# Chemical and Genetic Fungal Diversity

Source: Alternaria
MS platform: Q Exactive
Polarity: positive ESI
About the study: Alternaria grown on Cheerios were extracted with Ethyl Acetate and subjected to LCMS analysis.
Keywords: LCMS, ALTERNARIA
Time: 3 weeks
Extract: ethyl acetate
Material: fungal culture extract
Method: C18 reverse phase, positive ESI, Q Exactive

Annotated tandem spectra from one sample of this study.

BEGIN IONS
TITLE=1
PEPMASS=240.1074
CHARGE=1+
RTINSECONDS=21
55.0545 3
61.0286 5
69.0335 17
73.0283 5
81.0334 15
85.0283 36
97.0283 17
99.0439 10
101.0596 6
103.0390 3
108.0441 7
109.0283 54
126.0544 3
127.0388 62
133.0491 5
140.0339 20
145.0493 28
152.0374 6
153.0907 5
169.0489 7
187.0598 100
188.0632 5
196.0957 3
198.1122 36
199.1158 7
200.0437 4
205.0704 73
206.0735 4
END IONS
Composition C8H18NO7+; not identified further.
Peak assignments: m/z 205.0704 C8H13O6+; m/z 187.0598 C8H11O5+; m/z 169.0489 C8H9O4+; m/z 145.0493 C6H9O4+; m/z 133.0491 C5H9O4+; m/z 127.0388 C6H7O3+; m/z 109.0283 C6H5O2+; m/z 101.0596 C5H9O2+; m/z 99.0439 C5H7O2+; m/z 97.0283 C5H5O2+; m/z 85.0283 C4H5O2+; m/z 81.0334 C5H5O+; m/z 73.0283 C3H5O2+; m/z 69.0335 C4H5O+; m/z 61.0286 C2H5O2+

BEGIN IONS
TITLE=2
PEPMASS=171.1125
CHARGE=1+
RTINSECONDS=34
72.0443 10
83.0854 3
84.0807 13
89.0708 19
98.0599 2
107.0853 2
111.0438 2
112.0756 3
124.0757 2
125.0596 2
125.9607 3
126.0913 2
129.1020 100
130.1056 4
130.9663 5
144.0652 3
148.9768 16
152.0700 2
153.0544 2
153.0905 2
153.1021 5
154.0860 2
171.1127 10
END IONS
Composition C8H15N2O2+; not identified further.
Peak assignments: m/z 171.1127 precursor; m/z 153.1021 C8H13N2O+; m/z 129.1020 C6H13N2O+; m/z 89.0708 C3H9N2O+; m/z 84.0807 C5H10N+; m/z 72.0443 C3H6NO+

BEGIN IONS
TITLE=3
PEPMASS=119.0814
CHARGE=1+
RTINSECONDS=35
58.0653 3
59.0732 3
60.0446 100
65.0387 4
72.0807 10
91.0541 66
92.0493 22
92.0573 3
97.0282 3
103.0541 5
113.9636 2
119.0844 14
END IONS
Composition C4H11N2O2+; not identified further.
Peak assignments: m/z 60.0446 C2H6NO+

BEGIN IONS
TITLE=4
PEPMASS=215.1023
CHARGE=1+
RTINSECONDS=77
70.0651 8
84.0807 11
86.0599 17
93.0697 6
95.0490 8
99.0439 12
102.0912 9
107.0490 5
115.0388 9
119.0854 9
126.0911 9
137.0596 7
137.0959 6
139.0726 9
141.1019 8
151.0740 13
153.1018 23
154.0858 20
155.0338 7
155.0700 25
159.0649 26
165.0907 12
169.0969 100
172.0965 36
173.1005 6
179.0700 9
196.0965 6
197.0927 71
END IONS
Ion C9H15N2O4+, likely [M+H]+ of C9H14N2O4; structure open.
Peak assignments: m/z 197.0927 C9H13N2O3+; m/z 172.0965 C8H14NO3+; m/z 169.0969 C8H13N2O2+; m/z 159.0649 C7H11O4+; m/z 155.0700 C8H11O3+; m/z 155.0338 C7H7O4+; m/z 154.0858 C8H12NO2+; m/z 153.1018 C8H13N2O+; m/z 141.1019 C7H13N2O+; m/z 137.0596 C8H9O2+; m/z 126.0911 C7H12NO+; m/z 115.0388 C5H7O3+; m/z 107.0490 C7H7O+; m/z 102.0912 C5H12NO+; m/z 99.0439 C5H7O2+; m/z 95.0490 C6H7O+; m/z 93.0697 C7H9+; m/z 86.0599 C4H8NO+; m/z 84.0807 C5H10N+; m/z 70.0651 C4H8N+

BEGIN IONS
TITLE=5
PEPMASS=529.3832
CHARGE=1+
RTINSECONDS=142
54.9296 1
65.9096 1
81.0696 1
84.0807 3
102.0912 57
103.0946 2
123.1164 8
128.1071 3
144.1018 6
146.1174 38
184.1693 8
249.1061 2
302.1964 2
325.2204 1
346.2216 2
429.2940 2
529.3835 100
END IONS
Ion C28H53N2O7+, likely [M+H]+ of C28H52N2O7; structure open.
Peak assignments: m/z 529.3835 precursor; m/z 184.1693 C11H22NO+; m/z 146.1174 C7H16NO2+; m/z 144.1018 C7H14NO2+; m/z 128.1071 C7H14NO+; m/z 123.1164 C9H15+; m/z 102.0912 C5H12NO+; m/z 84.0807 C5H10N+

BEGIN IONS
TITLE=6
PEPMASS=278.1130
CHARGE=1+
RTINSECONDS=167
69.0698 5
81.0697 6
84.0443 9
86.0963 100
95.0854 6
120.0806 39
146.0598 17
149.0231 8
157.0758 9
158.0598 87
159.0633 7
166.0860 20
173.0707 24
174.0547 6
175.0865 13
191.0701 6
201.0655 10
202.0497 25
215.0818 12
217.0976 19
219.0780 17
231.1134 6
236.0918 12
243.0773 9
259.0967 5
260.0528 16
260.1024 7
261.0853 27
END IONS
Formula C13H15N3O4 ([M+H]+), rings plus double bonds: 8. No structure assigned.
Peak assignments: m/z 260.1024 C13H14N3O3+; m/z 236.0918 C12H14NO4+; m/z 217.0976 C12H13N2O2+; m/z 215.0818 C12H11N2O2+; m/z 202.0497 C11H8NO3+; m/z 201.0655 C11H9N2O2+; m/z 191.0701 C11H11O3+; m/z 175.0865 C10H11N2O+; m/z 174.0547 C10H8NO2+; m/z 173.0707 C10H9N2O+; m/z 166.0860 C9H12NO2+; m/z 158.0598 C10H8NO+; m/z 157.0758 C10H9N2+; m/z 149.0231 C8H5O3+; m/z 146.0598 C9H8NO+; m/z 120.0806 C8H10N+; m/z 95.0854 C7H11+; m/z 86.0963 C5H12N+; m/z 84.0443 C4H6NO+; m/z 81.0697 C6H9+; m/z 69.0698 C5H9+

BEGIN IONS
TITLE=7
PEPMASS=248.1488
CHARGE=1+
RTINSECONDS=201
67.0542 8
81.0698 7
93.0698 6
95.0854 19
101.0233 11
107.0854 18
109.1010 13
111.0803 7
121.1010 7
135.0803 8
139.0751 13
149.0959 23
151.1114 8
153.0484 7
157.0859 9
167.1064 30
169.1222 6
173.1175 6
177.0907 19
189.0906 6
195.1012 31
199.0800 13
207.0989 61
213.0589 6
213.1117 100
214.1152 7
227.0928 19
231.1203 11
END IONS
Ion C11H22NO5+, likely [M+NH4]+ of C11H18O5; structure open.
Candidates for C11H18O5 [M+NH4]+, with the chance of each: 4-oxoundecanedioic acid, O=C(O)CCCCCCC(=O)CCC(=O)O (in silico) 0.09; 9-hydroxyhexylitaconic acid, C=C(C(=O)O)C(CCCCC(C)O)C(=O)O 0.04; other 0.87
Peak assignments: m/z 213.1117 C11H17O4+; m/z 195.1012 C11H15O3+; m/z 177.0907 C11H13O2+; m/z 173.1175 C9H17O3+; m/z 169.1222 C10H17O2+; m/z 167.1064 C10H15O2+; m/z 157.0859 C8H13O3+; m/z 151.1114 C10H15O+; m/z 149.0959 C10H13O+; m/z 139.0751 C8H11O2+; m/z 135.0803 C9H11O+; m/z 121.1010 C9H13+; m/z 111.0803 C7H11O+; m/z 109.1010 C8H13+; m/z 107.0854 C8H11+; m/z 101.0233 C4H5O3+; m/z 95.0854 C7H11+; m/z 93.0698 C7H9+; m/z 81.0698 C6H9+; m/z 67.0542 C5H7+

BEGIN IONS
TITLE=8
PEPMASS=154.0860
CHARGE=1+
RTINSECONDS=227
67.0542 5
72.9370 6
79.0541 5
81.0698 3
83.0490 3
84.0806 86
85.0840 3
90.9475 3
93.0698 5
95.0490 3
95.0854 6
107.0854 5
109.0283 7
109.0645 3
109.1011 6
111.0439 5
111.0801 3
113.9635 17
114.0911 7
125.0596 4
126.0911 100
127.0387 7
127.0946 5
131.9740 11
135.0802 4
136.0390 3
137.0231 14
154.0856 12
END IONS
Composition C8H12NO2+; not identified further.
Candidates for C8H13NO3 [M+H-H2O]+, with the chance of each: 1-Acetamidocyclopentanecarboxylic acid, CC(=O)NC1(C(=O)O)CCCC1 0.32; other 0.68
Peak assignments: m/z 154.0856 precursor; m/z 126.0911 C7H12NO+; m/z 125.0596 C7H9O2+; m/z 111.0439 C6H7O2+; m/z 109.0283 C6H5O2+; m/z 95.0854 C7H11+; m/z 93.0698 C7H9+; m/z 84.0806 C5H10N+; m/z 79.0541 C6H7+; m/z 67.0542 C5H7+

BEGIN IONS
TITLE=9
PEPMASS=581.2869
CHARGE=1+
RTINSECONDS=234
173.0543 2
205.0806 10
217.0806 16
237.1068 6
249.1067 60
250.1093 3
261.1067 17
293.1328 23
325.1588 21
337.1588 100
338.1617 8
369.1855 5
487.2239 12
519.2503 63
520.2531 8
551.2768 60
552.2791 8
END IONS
No annotation.

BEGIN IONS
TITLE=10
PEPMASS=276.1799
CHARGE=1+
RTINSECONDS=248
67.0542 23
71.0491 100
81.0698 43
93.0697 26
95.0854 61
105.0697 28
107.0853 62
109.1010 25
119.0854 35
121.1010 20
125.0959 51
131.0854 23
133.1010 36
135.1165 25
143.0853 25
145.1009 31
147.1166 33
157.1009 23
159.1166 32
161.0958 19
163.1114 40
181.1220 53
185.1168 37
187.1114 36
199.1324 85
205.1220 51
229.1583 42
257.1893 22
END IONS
Ion C13H26NO5+, likely [M+NH4]+ of C13H22O5; structure open.
Peak assignments: m/z 205.1220 C13H17O2+; m/z 199.1324 C11H19O3+; m/z 187.1114 C13H15O+; m/z 185.1168 C10H17O3+; m/z 181.1220 C11H17O2+; m/z 163.1114 C11H15O+; m/z 161.0958 C11H13O+; m/z 159.1166 C12H15+; m/z 157.1009 C12H13+; m/z 147.1166 C11H15+; m/z 145.1009 C11H13+; m/z 143.0853 C11H11+; m/z 135.1165 C10H15+; m/z 133.1010 C10H13+; m/z 131.0854 C10H11+; m/z 125.0959 C8H13O+; m/z 121.1010 C9H13+; m/z 119.0854 C9H11+; m/z 109.1010 C8H13+; m/z 107.0853 C8H11+; m/z 105.0697 C8H9+; m/z 95.0854 C7H11+; m/z 93.0697 C7H9+; m/z 81.0698 C6H9+; m/z 71.0491 C4H7O+; m/z 67.0542 C5H7+

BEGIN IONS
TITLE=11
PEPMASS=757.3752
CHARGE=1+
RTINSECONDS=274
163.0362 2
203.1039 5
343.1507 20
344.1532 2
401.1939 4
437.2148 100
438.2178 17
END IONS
Unknown.

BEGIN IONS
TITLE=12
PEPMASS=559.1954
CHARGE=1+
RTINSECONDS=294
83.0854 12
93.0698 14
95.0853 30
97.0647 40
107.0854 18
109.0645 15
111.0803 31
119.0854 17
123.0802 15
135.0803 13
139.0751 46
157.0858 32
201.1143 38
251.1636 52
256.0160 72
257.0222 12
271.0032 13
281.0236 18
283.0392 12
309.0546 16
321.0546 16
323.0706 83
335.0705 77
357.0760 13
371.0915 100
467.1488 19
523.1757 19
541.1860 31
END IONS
Level 4: C32H31O9+.
Peak assignments: m/z 541.1860 C32H29O8+; m/z 523.1757 C32H27O7+; m/z 467.1488 C29H23O6+; m/z 371.0915 C23H15O5+; m/z 357.0760 C22H13O5+; m/z 157.0858 C8H13O3+; m/z 139.0751 C8H11O2+; m/z 135.0803 C9H11O+; m/z 123.0802 C8H11O+; m/z 119.0854 C9H11+; m/z 111.0803 C7H11O+; m/z 109.0645 C7H9O+; m/z 107.0854 C8H11+; m/z 97.0647 C6H9O+; m/z 95.0853 C7H11+; m/z 93.0698 C7H9+; m/z 83.0854 C6H11+

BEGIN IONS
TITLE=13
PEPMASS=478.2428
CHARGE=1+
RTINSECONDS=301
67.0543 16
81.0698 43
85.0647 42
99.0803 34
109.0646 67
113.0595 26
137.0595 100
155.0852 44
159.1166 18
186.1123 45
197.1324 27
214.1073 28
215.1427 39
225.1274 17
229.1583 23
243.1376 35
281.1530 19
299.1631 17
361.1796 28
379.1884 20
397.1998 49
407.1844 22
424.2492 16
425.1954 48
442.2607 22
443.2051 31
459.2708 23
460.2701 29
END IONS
Composition C25H36NO8+; not identified further.
Peak assignments: m/z 443.2051 C25H31O7+; m/z 425.1954 C25H29O6+; m/z 407.1844 C25H27O5+; m/z 397.1998 C24H29O5+; m/z 379.1884 C24H27O4+; m/z 361.1796 C24H25O3+; m/z 299.1631 C19H23O3+; m/z 281.1530 C19H21O2+; m/z 243.1376 C16H19O2+; m/z 229.1583 C16H21O+; m/z 225.1274 C16H17O+; m/z 215.1427 C15H19O+; m/z 214.1073 C10H16NO4+; m/z 197.1324 C15H17+; m/z 186.1123 C9H16NO3+; m/z 159.1166 C12H15+; m/z 155.0852 C12H11+; m/z 137.0595 C8H9O2+; m/z 113.0595 C6H9O2+; m/z 109.0646 C7H9O+; m/z 99.0803 C6H11O+; m/z 85.0647 C5H9O+; m/z 81.0698 C6H9+; m/z 67.0543 C5H7+

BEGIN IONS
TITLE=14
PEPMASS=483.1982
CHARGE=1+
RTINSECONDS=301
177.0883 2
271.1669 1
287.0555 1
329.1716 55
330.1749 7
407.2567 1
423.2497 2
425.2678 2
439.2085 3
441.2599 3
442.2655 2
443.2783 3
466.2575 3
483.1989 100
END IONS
Ion C25H32NaO8+, likely [M+Na]+ of C25H32O8; structure open.
Peak assignments: m/z 483.1989 precursor; m/z 439.2085 C24H32NaO6+; m/z 329.1716 C18H26NaO4+

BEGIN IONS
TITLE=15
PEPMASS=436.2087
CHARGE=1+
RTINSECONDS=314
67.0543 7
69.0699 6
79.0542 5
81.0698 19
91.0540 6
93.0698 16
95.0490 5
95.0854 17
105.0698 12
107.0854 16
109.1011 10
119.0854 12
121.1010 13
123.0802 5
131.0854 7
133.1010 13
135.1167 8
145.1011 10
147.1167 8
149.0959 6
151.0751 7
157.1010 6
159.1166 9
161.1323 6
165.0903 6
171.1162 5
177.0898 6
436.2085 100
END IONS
Composition C24H31NNaO5+; not identified further. Another ion of the same compound would help confirm this.
Peak assignments: m/z 436.2085 precursor; m/z 177.0898 C11H13O2+; m/z 171.1162 C13H15+; m/z 165.0903 C10H13O2+; m/z 161.1323 C12H17+; m/z 159.1166 C12H15+; m/z 157.1010 C12H13+; m/z 151.0751 C9H11O2+; m/z 149.0959 C10H13O+; m/z 147.1167 C11H15+; m/z 145.1011 C11H13+; m/z 135.1167 C10H15+; m/z 133.1010 C10H13+; m/z 131.0854 C10H11+; m/z 123.0802 C8H11O+; m/z 121.1010 C9H13+; m/z 119.0854 C9H11+; m/z 109.1011 C8H13+; m/z 107.0854 C8H11+; m/z 105.0698 C8H9+; m/z 95.0854 C7H11+; m/z 95.0490 C6H7O+; m/z 93.0698 C7H9+; m/z 91.0540 C7H7+; m/z 81.0698 C6H9+; m/z 79.0542 C6H7+; m/z 69.0699 C5H9+; m/z 67.0543 C5H7+

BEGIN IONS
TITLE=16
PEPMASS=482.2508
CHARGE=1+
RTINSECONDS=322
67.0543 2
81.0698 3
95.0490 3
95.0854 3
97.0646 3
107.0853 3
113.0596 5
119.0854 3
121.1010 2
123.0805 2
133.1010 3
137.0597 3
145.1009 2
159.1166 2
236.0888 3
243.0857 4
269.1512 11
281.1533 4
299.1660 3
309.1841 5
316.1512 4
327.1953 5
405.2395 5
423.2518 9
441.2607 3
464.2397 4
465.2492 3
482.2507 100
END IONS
Composition C26H37NNaO6+; not identified further. Another ion of the same compound would help confirm this.
Peak assignments: m/z 482.2507 precursor; m/z 465.2492 C26H36NNaO5+•; m/z 464.2397 C26H35NNaO5+; m/z 405.2395 C25H34NaO3+; m/z 327.1953 C21H27O3+; m/z 316.1512 C16H23NNaO4+; m/z 309.1841 C21H25O2+; m/z 281.1533 C19H21O2+; m/z 269.1512 C16H22NaO2+; m/z 243.0857 C11H15O6+; m/z 236.0888 C10H15NNaO4+; m/z 159.1166 C12H15+; m/z 145.1009 C11H13+; m/z 137.0597 C8H9O2+; m/z 133.1010 C10H13+; m/z 123.0805 C8H11O+; m/z 121.1010 C9H13+; m/z 119.0854 C9H11+; m/z 113.0596 C6H9O2+; m/z 107.0853 C8H11+; m/z 97.0646 C6H9O+; m/z 95.0854 C7H11+; m/z 95.0490 C6H7O+; m/z 81.0698 C6H9+; m/z 67.0543 C5H7+

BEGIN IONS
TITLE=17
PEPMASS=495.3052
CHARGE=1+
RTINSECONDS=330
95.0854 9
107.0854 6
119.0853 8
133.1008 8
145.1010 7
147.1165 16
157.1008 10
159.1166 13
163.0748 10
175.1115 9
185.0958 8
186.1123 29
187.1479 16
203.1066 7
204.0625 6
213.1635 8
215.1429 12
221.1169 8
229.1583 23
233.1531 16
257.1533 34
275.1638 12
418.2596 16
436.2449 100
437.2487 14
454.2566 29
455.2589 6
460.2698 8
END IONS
Ion C26H43N2O7+, likely [M+NH4]+ of C26H39NO7; structure open.
Peak assignments: m/z 460.2698 C26H38NO6+; m/z 436.2449 C24H36O7+•; m/z 418.2596 C24H36NO5+; m/z 275.1638 C17H23O3+; m/z 257.1533 C17H21O2+; m/z 233.1531 C15H21O2+; m/z 229.1583 C16H21O+; m/z 221.1169 C13H17O3+; m/z 215.1429 C15H19O+; m/z 213.1635 C16H21+; m/z 203.1066 C13H15O2+; m/z 187.1479 C14H19+; m/z 186.1123 C9H16NO3+; m/z 185.0958 C13H13O+; m/z 175.1115 C12H15O+; m/z 163.0748 C10H11O2+; m/z 159.1166 C12H15+; m/z 157.1008 C12H13+; m/z 147.1165 C11H15+; m/z 145.1010 C11H13+; m/z 133.1008 C10H13+; m/z 119.0853 C9H11+; m/z 107.0854 C8H11+; m/z 95.0854 C7H11+

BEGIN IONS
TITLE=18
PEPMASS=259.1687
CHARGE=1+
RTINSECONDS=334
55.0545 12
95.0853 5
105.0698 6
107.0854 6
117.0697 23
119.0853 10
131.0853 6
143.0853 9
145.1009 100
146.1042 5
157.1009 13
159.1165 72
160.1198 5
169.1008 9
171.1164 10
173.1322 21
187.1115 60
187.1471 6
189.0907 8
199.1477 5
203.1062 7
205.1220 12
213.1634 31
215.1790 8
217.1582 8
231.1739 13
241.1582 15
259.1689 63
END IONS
Composition C17H23O2+; not identified further.
Peak assignments: m/z 259.1689 precursor; m/z 241.1582 C17H21O+; m/z 231.1739 C16H23O+; m/z 217.1582 C15H21O+; m/z 215.1790 C16H23+; m/z 213.1634 C16H21+; m/z 205.1220 C13H17O2+; m/z 203.1062 C13H15O2+; m/z 199.1477 C15H19+; m/z 189.0907 C12H13O2+; m/z 187.1471 C14H19+; m/z 187.1115 C13H15O+; m/z 173.1322 C13H17+; m/z 171.1164 C13H15+; m/z 169.1008 C13H13+; m/z 159.1165 C12H15+; m/z 157.1009 C12H13+; m/z 145.1009 C11H13+; m/z 143.0853 C11H11+; m/z 131.0853 C10H11+; m/z 119.0853 C9H11+; m/z 117.0697 C9H9+; m/z 107.0854 C8H11+; m/z 105.0698 C8H9+; m/z 95.0853 C7H11+; m/z 55.0545 C4H7+

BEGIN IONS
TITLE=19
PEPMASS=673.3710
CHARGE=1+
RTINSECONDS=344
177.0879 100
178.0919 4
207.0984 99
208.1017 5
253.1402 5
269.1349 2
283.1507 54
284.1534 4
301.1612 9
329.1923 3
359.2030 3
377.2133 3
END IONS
No confident match or formula.

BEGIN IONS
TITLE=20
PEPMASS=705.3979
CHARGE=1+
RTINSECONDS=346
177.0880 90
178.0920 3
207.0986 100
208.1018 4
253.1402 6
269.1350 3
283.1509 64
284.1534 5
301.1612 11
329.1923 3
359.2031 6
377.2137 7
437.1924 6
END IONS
Unknown.

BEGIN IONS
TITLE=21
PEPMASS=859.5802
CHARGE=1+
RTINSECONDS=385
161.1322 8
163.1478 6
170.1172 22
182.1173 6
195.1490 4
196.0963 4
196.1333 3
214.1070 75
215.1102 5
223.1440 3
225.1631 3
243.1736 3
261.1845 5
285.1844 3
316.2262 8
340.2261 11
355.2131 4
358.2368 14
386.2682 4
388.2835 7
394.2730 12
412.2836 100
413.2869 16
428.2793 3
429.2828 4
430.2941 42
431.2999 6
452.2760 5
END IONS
Composition C52H79N2O8+; not identified further. Another ion of the same compound would help confirm this.
Peak assignments: m/z 430.2941 C26H40NO4+; m/z 429.2828 C23H41O7+; m/z 412.2836 C26H38NO3+; m/z 394.2730 C26H36NO2+; m/z 388.2835 C24H38NO3+; m/z 358.2368 C22H32NO3+; m/z 340.2261 C22H30NO2+; m/z 316.2262 C20H30NO2+; m/z 261.1845 C17H25O2+; m/z 214.1070 C10H16NO4+; m/z 196.0963 C10H14NO3+; m/z 182.1173 C10H16NO2+; m/z 170.1172 C9H16NO2+; m/z 163.1478 C12H19+; m/z 161.1322 C12H17+

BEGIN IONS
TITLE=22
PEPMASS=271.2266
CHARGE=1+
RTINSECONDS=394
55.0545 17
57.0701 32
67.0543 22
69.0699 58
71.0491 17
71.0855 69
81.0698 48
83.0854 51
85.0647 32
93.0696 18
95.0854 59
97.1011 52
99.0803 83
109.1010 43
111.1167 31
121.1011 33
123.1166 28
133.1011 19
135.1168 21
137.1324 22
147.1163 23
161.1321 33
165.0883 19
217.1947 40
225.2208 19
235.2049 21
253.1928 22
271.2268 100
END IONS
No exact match. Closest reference: FA 18:2;O ([M+H]+ 297.2424), shifted by -26.0157 (-C2H2). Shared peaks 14, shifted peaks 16. So [M+H]+ of C16H30O3. Probably C2H2 fewer; the site is not known. Treat the relationship as a lead only.
Peak assignments: m/z 271.2268 precursor; m/z 235.2049 C16H27O+; m/z 217.1947 C16H25+; m/z 147.1163 C11H15+; m/z 137.1324 C10H17+; m/z 135.1168 C10H15+; m/z 133.1011 C10H13+; m/z 123.1166 C9H15+; m/z 121.1011 C9H13+; m/z 111.1167 C8H15+; m/z 109.1010 C8H13+; m/z 99.0803 C6H11O+; m/z 97.1011 C7H13+; m/z 95.0854 C7H11+; m/z 93.0696 C7H9+; m/z 85.0647 C5H9O+; m/z 83.0854 C6H11+; m/z 81.0698 C6H9+; m/z 71.0855 C5H11+; m/z 71.0491 C4H7O+; m/z 69.0699 C5H9+; m/z 67.0543 C5H7+; m/z 57.0701 C4H9+; m/z 55.0545 C4H7+
